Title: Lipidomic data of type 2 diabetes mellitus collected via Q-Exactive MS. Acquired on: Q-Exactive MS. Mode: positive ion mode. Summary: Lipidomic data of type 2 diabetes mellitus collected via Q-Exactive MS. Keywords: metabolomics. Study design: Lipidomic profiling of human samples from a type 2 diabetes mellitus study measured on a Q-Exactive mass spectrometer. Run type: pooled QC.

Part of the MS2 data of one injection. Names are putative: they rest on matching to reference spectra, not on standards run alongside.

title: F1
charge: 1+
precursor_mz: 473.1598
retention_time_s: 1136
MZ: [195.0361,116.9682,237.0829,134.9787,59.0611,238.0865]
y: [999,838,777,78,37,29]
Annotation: Unknown.

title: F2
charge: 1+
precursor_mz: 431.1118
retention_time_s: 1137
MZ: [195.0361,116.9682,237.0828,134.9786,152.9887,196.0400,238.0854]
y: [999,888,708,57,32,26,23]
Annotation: No confident match or formula.

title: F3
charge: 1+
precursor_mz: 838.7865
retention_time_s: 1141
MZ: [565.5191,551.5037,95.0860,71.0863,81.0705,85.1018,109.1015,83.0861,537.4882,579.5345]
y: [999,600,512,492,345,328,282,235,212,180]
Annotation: Level 3: TG 49:0 | C52H100O6 | [M+NH4]+.
Annotated peaks: 551.5037 C35H67O4+; 537.4882 C34H65O4+; 109.1015 C8H13+; 95.0860 C7H11+; 85.1018 C6H13+; 83.0861 C6H11+; 81.0705 C6H9+; 71.0863 C5H11+

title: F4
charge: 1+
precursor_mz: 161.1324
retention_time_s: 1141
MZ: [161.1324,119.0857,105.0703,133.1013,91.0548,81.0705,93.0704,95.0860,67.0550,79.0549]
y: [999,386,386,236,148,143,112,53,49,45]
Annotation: The ion is C12H17+.
Annotated peaks: 161.1324 C12H17+ (precursor); 133.1013 C10H13+ (loss of C2H4); 119.0857 C9H11+ (loss of C3H6); 105.0703 C8H9+ (loss of C4H8); 95.0860 C7H11+ (loss of C5H6); 93.0704 C7H9+ (loss of C5H8); 91.0548 C7H7+ (loss of C5H10); 81.0705 C6H9+ (loss of C6H8); 79.0549 C6H7+ (loss of C6H10); 67.0550 C5H7+ (loss of C7H10)

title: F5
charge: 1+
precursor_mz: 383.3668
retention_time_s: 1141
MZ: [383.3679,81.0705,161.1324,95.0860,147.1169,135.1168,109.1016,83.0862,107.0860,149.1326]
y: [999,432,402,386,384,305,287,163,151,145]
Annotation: The ion is C28H47+.
Structure candidates, most likely first: Campesterol, CC(C)C(C)CCC(C)C1CCC2C3CC=C4CC(O)CCC4(C)C3CCC12C as [M+H-H2O]+ (26%); 6alpha-hydroxycampestanol, CC(C)C(C)CCC(C)C1CCC2C3CC(O)C4CC(O)CCC4(C)C3CCC12C as [M+H-2H2O]+ (4%); something else (70%)
Annotated peaks: 383.3679 C28H47+ (precursor); 161.1324 C12H17+; 149.1326 C11H17+; 147.1169 C11H15+; 135.1168 C10H15+; 109.1016 C8H13+; 107.0860 C8H11+; 95.0860 C7H11+; 83.0862 C6H11+; 81.0705 C6H9+

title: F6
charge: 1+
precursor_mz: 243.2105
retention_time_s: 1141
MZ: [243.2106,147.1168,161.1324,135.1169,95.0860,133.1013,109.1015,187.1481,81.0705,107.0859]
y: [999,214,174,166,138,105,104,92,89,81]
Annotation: The ion is C18H27+.
Annotated peaks: 243.2106 C18H27+ (precursor); 187.1481 C14H19+ (loss of C4H8); 161.1324 C12H17+ (loss of C6H10); 147.1168 C11H15+ (loss of C7H12); 135.1169 C10H15+; 133.1013 C10H13+; 109.1015 C8H13+; 107.0859 C8H11+; 95.0860 C7H11+; 81.0705 C6H9+

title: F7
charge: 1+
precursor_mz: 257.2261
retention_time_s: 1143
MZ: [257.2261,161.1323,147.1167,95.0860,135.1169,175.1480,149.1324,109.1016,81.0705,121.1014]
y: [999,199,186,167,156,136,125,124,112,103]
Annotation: The ion is C19H29+.
Structure candidates, most likely first: Androstane-3,17-diol, CC12CCC3C(CCC4CC(O)CCC43C)C1CCC2O as [M+H-2H2O]+ (17%); CC12CCCC1C1CC=C3CC(O)CCC3(C)C1CC2 as [M+H-H2O]+ (9%); CC12CCCC=C1CCC1C2CCC2(C)C(O)CCC12 as [M+H-H2O]+ (9%); something else (65%)
Annotated peaks: 257.2261 C19H29+ (precursor); 175.1480 C13H19+ (loss of C6H10); 161.1323 C12H17+ (loss of C7H12); 149.1324 C11H17+; 147.1167 C11H15+; 135.1169 C10H15+; 121.1014 C9H13+; 109.1016 C8H13+; 95.0860 C7H11+; 81.0705 C6H9+

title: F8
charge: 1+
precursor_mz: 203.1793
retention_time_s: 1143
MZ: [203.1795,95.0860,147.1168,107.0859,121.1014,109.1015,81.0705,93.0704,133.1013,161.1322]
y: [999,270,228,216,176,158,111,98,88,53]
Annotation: The ion is C15H23+.
Annotated peaks: 203.1795 C15H23+ (precursor); 161.1322 C12H17+ (loss of C3H6); 147.1168 C11H15+ (loss of C4H8); 133.1013 C10H13+ (loss of C5H10); 121.1014 C9H13+ (loss of C6H10); 109.1015 C8H13+ (loss of C7H10); 107.0859 C8H11+ (loss of C7H12); 95.0860 C7H11+; 93.0704 C7H9+; 81.0705 C6H9+

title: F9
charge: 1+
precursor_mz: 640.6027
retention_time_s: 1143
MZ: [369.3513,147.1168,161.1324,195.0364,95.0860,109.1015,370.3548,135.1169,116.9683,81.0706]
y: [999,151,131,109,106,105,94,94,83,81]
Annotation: cholesteryl ester; CE 16:1; C43H74O2; [M+NH4]+.
Annotated peaks: 161.1324 C12H17+; 147.1168 C11H15+; 135.1169 C10H15+; 109.1015 C8H13+; 95.0860 C7H11+; 81.0706 C6H9+

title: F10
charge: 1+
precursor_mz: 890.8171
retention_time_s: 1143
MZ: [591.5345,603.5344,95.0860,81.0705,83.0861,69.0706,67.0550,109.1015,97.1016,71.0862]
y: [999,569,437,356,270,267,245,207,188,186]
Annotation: triacylglycerol; TG 53:2; C56H104O6; [M+NH4]+.
Annotated peaks: 109.1015 C8H13+; 97.1016 C7H13+; 95.0860 C7H11+; 83.0861 C6H11+; 81.0705 C6H9+; 71.0862 C5H11+; 69.0706 C5H9+; 67.0550 C5H7+

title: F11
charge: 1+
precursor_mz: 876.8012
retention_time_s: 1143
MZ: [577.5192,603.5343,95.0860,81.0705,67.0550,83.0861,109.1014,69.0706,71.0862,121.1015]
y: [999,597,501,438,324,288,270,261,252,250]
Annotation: triacylglycerol; TG 52:2; C55H102O6; [M+NH4]+.
Annotated peaks: 121.1015 C9H13+; 109.1014 C8H13+; 95.0860 C7H11+; 83.0861 C6H11+; 81.0705 C6H9+; 71.0862 C5H11+; 69.0706 C5H9+; 67.0550 C5H7+

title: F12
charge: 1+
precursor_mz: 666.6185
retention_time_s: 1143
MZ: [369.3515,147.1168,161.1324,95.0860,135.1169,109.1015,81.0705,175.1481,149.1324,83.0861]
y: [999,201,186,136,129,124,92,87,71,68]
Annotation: Level 3: CE 18:2 | C45H76O2 | [M+NH4]+. The chain is known only by its carbons and double bonds.
Annotated peaks: 175.1481 C13H19+; 161.1324 C12H17+; 149.1324 C11H17+; 147.1168 C11H15+; 135.1169 C10H15+; 109.1015 C8H13+; 95.0860 C7H11+; 83.0861 C6H11+; 81.0705 C6H9+

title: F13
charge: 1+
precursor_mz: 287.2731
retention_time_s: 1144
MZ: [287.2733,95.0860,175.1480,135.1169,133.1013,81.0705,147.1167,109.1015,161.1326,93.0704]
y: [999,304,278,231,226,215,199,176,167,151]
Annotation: The ion is C21H35+.
Annotated peaks: 287.2733 C21H35+ (precursor); 175.1480 C13H19+; 161.1326 C12H17+; 147.1167 C11H15+; 135.1169 C10H15+; 133.1013 C10H13+; 109.1015 C8H13+; 95.0860 C7H11+; 93.0704 C7H9+; 81.0705 C6H9+

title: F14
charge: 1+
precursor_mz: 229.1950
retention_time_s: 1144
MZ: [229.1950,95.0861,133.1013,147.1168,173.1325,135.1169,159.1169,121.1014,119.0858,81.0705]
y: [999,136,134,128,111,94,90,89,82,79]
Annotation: The ion is C17H25+.
Annotated peaks: 229.1950 C17H25+ (precursor); 173.1325 C13H17+ (loss of C4H8); 159.1169 C12H15+ (loss of C5H10); 147.1168 C11H15+ (loss of C6H10); 135.1169 C10H15+ (loss of C7H10); 133.1013 C10H13+ (loss of C7H12); 121.1014 C9H13+; 119.0858 C9H11+; 95.0861 C7H11+; 81.0705 C6H9+

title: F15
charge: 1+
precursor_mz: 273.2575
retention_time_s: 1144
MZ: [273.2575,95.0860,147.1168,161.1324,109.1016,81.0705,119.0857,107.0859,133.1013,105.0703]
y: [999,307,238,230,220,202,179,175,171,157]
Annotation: The ion is C20H33+.
Annotated peaks: 273.2575 C20H33+ (precursor); 161.1324 C12H17+; 147.1168 C11H15+; 133.1013 C10H13+; 119.0857 C9H11+; 109.1016 C8H13+; 107.0859 C8H11+; 105.0703 C8H9+; 95.0860 C7H11+; 81.0705 C6H9+

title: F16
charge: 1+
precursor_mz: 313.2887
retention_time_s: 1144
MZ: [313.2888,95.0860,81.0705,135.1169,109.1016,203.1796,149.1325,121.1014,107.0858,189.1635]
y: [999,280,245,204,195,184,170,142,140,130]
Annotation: The ion is C23H37+.
Annotated peaks: 313.2888 C23H37+ (precursor); 203.1796 C15H23+; 189.1635 C14H21+; 149.1325 C11H17+; 135.1169 C10H15+; 121.1014 C9H13+; 109.1016 C8H13+; 107.0858 C8H11+; 95.0860 C7H11+; 81.0705 C6H9+

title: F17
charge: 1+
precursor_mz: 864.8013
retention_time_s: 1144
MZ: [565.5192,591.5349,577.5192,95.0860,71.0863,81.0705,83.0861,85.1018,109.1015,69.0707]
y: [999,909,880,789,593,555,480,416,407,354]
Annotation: triacylglycerol; TG 51:1; C54H102O6; [M+NH4]+.
Annotated peaks: 109.1015 C8H13+; 95.0860 C7H11+; 85.1018 C6H13+; 83.0861 C6H11+; 81.0705 C6H9+; 71.0863 C5H11+; 69.0707 C5H9+

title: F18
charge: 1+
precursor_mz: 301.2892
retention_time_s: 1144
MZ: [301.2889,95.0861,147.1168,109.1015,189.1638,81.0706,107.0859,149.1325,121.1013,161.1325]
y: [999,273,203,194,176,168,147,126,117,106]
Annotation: The ion is C22H37+.
Annotated peaks: 301.2889 C22H37+ (precursor); 189.1638 C14H21+; 161.1325 C12H17+; 149.1325 C11H17+; 147.1168 C11H15+; 121.1013 C9H13+; 109.1015 C8H13+; 107.0859 C8H11+; 95.0861 C7H11+; 81.0706 C6H9+

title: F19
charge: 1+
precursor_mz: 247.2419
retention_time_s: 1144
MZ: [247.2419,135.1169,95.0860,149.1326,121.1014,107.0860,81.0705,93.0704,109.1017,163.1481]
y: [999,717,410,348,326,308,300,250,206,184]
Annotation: The ion is C18H31+.
Annotated peaks: 247.2419 C18H31+ (precursor); 163.1481 C12H19+ (loss of C6H12); 149.1326 C11H17+ (loss of C7H14); 135.1169 C10H15+; 121.1014 C9H13+; 109.1017 C8H13+; 107.0860 C8H11+; 95.0860 C7H11+; 93.0704 C7H9+; 81.0705 C6H9+

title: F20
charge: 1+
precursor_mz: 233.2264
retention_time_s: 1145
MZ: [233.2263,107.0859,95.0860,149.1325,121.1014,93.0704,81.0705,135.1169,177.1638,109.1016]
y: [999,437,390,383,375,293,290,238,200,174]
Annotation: The ion is C17H29+.
Annotated peaks: 233.2263 C17H29+ (precursor); 177.1638 C13H21+ (loss of C4H8); 149.1325 C11H17+ (loss of C6H12); 135.1169 C10H15+ (loss of C7H14); 121.1014 C9H13+; 109.1016 C8H13+; 107.0859 C8H11+; 95.0860 C7H11+; 93.0704 C7H9+; 81.0705 C6H9+

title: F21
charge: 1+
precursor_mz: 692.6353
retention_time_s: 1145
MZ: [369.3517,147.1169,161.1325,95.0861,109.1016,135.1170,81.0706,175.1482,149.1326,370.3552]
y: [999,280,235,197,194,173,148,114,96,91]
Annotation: cholesteryl ester; CE 20:3; C47H78O2; [M+NH4]+.
Annotated peaks: 175.1482 C13H19+; 161.1325 C12H17+; 149.1326 C11H17+; 147.1169 C11H15+; 135.1170 C10H15+; 109.1016 C8H13+; 95.0861 C7H11+; 81.0706 C6H9+

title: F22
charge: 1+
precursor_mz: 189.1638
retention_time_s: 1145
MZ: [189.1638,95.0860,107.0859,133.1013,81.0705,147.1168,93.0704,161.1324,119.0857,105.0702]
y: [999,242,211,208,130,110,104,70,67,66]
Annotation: The ion is C14H21+.
Annotated peaks: 189.1638 C14H21+ (precursor); 161.1324 C12H17+ (loss of C2H4); 147.1168 C11H15+ (loss of C3H6); 133.1013 C10H13+ (loss of C4H8); 119.0857 C9H11+ (loss of C5H10); 107.0859 C8H11+ (loss of C6H10); 105.0702 C8H9+ (loss of C6H12); 95.0860 C7H11+ (loss of C7H10); 93.0704 C7H9+ (loss of C7H12); 81.0705 C6H9+

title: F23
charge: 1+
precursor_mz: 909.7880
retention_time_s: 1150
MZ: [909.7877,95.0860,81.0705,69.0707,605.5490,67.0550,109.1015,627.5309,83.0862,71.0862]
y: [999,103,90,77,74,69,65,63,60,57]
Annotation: Ion C57H106NaO6+, likely [M+Na]+ of C57H106O6; structure open.
Annotated peaks: 909.7877 C57H106NaO6+ (precursor); 605.5490 C37H74NaO4+; 109.1015 C8H13+; 95.0860 C7H11+; 83.0862 C6H11+; 81.0705 C6H9+; 71.0862 C5H11+; 69.0707 C5H9+; 67.0550 C5H7+

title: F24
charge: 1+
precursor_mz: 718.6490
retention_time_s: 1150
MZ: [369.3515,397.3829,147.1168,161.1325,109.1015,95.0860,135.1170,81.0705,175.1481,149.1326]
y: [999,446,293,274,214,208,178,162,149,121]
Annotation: Level 3: CE 22:4 | C49H80O2 | [M+NH4]+.
Annotated peaks: 175.1481 C13H19+; 161.1325 C12H17+; 149.1326 C11H17+; 147.1168 C11H15+; 135.1170 C10H15+; 109.1015 C8H13+; 95.0860 C7H11+; 81.0705 C6H9+

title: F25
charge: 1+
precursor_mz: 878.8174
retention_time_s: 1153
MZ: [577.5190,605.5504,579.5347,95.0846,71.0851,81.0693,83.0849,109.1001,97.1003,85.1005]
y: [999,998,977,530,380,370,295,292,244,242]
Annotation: Level 3: TG 52:1 | C55H104O6 | [M+NH4]+.
Annotated peaks: 85.1005 C6H13+; 83.0849 C6H11+; 81.0693 C6H9+; 71.0851 C5H11+

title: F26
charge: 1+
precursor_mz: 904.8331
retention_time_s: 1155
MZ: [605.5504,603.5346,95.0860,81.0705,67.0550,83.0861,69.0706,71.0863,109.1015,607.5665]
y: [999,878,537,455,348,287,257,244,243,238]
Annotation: [M+NH4]+ of TG 54:2, C57H106O6 (rule-based lipid annotation).
Annotated peaks: 607.5665 C39H75O4+; 109.1015 C8H13+; 95.0860 C7H11+; 83.0861 C6H11+; 81.0705 C6H9+; 71.0863 C5H11+; 69.0706 C5H9+; 67.0550 C5H7+

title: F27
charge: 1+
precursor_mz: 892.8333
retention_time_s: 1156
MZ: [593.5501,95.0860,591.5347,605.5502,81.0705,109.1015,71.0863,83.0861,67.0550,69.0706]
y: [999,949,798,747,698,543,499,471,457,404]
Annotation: triacylglycerol; TG 53:1; C56H106O6; [M+NH4]+.
Annotated peaks: 109.1015 C8H13+; 95.0860 C7H11+; 83.0861 C6H11+; 81.0705 C6H9+; 71.0863 C5H11+; 69.0706 C5H9+; 67.0550 C5H7+

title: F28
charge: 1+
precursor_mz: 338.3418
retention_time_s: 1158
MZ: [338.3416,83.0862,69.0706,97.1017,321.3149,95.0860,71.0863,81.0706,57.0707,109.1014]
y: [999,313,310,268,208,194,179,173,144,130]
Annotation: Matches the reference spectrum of FA 22:1 amide: C22H43NO, ion [M+H]+.
Annotated peaks: 338.3416 C22H44NO+ (precursor); 109.1014 C8H13+; 97.1017 C7H13+; 95.0860 C7H11+; 83.0862 C6H11+; 81.0706 C6H9+; 71.0863 C5H11+; 69.0706 C5H9+; 57.0707 C4H9+

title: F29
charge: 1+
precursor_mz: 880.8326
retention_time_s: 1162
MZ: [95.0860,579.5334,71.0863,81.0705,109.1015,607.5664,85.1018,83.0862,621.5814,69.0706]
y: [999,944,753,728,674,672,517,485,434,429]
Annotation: triacylglycerol; TG 52:0; C55H106O6; [M+NH4]+.
Annotated peaks: 607.5664 C39H75O4+; 109.1015 C8H13+; 95.0860 C7H11+; 85.1018 C6H13+; 83.0862 C6H11+; 81.0705 C6H9+; 71.0863 C5H11+; 69.0706 C5H9+

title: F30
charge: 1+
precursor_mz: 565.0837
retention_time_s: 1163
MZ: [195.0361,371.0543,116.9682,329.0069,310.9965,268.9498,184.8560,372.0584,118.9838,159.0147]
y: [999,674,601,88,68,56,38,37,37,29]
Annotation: No annotation.

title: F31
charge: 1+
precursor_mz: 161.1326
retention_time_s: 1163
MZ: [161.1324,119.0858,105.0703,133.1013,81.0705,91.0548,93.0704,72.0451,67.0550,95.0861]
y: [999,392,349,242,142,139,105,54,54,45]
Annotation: The ion is C12H17+.
Annotated peaks: 161.1324 C12H17+ (precursor); 133.1013 C10H13+ (loss of C2H4); 119.0858 C9H11+ (loss of C3H6); 105.0703 C8H9+ (loss of C4H8); 95.0861 C7H11+ (loss of C5H6); 93.0704 C7H9+ (loss of C5H8); 91.0548 C7H7+ (loss of C5H10); 81.0705 C6H9+ (loss of C6H8); 67.0550 C5H7+ (loss of C7H10)

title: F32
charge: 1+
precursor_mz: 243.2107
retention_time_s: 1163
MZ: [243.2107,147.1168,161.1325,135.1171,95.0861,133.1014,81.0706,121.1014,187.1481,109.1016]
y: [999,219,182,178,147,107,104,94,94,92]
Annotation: The ion is C18H27+.
Annotated peaks: 243.2107 C18H27+ (precursor); 187.1481 C14H19+ (loss of C4H8); 161.1325 C12H17+ (loss of C6H10); 147.1168 C11H15+ (loss of C7H12); 135.1171 C10H15+; 133.1014 C10H13+; 121.1014 C9H13+; 109.1016 C8H13+; 95.0861 C7H11+; 81.0706 C6H9+

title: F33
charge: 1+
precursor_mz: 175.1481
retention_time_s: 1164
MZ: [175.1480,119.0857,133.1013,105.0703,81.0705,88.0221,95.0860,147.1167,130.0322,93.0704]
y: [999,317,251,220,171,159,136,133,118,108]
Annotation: The ion is C13H19+.
Structure candidates for C13H20O [M+H-H2O]+, most likely first: 2,5,5-trimethyl-1,3,6,7-tetrahydronaphthalen-2-ol, CC1(O)CC=C2C(=CCCC2(C)C)C1 (12%); CC1=CC2=CC(O)CC(C)(C)C2CC1 (in silico) (3%); something else (85%)
Annotated peaks: 175.1480 C13H19+ (precursor); 147.1167 C11H15+ (loss of C2H4); 133.1013 C10H13+ (loss of C3H6); 119.0857 C9H11+ (loss of C4H8); 105.0703 C8H9+ (loss of C5H10); 95.0860 C7H11+ (loss of C6H8); 93.0704 C7H9+ (loss of C6H10); 81.0705 C6H9+ (loss of C7H10)

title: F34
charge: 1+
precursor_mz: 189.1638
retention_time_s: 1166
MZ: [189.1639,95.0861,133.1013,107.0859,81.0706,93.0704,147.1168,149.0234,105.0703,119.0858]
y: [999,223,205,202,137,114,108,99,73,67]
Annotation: The ion is C14H21+.
Annotated peaks: 189.1639 C14H21+ (precursor); 147.1168 C11H15+ (loss of C3H6); 133.1013 C10H13+ (loss of C4H8); 119.0858 C9H11+ (loss of C5H10); 107.0859 C8H11+ (loss of C6H10); 105.0703 C8H9+ (loss of C6H12); 95.0861 C7H11+ (loss of C7H10); 93.0704 C7H9+ (loss of C7H12); 81.0706 C6H9+

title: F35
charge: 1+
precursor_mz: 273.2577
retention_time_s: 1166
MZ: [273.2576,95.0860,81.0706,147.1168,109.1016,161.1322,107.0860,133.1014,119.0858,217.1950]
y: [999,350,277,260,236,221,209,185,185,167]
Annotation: The ion is C20H33+.
Annotated peaks: 273.2576 C20H33+ (precursor); 217.1950 C16H25+ (loss of C4H8); 161.1322 C12H17+; 147.1168 C11H15+; 133.1014 C10H13+; 119.0858 C9H11+; 109.1016 C8H13+; 107.0860 C8H11+; 95.0860 C7H11+; 81.0706 C6H9+

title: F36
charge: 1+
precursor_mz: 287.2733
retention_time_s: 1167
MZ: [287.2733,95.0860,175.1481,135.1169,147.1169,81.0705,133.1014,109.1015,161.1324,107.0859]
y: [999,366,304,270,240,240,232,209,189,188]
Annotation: The ion is C21H35+.
Annotated peaks: 287.2733 C21H35+ (precursor); 175.1481 C13H19+; 161.1324 C12H17+; 147.1169 C11H15+; 135.1169 C10H15+; 133.1014 C10H13+; 109.1015 C8H13+; 107.0859 C8H11+; 95.0860 C7H11+; 81.0705 C6H9+

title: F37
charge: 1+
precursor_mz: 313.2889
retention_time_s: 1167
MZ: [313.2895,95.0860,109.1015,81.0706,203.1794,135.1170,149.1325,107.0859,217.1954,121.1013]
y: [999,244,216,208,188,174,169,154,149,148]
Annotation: The ion is C23H37+.
Annotated peaks: 313.2895 C23H37+ (precursor); 217.1954 C16H25+ (loss of C7H12); 203.1794 C15H23+; 149.1325 C11H17+; 135.1170 C10H15+; 121.1013 C9H13+; 109.1015 C8H13+; 107.0859 C8H11+; 95.0860 C7H11+; 81.0706 C6H9+

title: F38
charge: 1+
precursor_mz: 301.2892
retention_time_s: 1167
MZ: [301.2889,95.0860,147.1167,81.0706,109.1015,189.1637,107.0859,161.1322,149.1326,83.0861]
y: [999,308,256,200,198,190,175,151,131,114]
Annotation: The ion is C22H37+.
Annotated peaks: 301.2889 C22H37+ (precursor); 189.1637 C14H21+; 161.1322 C12H17+; 149.1326 C11H17+; 147.1167 C11H15+; 109.1015 C8H13+; 107.0859 C8H11+; 95.0860 C7H11+; 83.0861 C6H11+; 81.0706 C6H9+
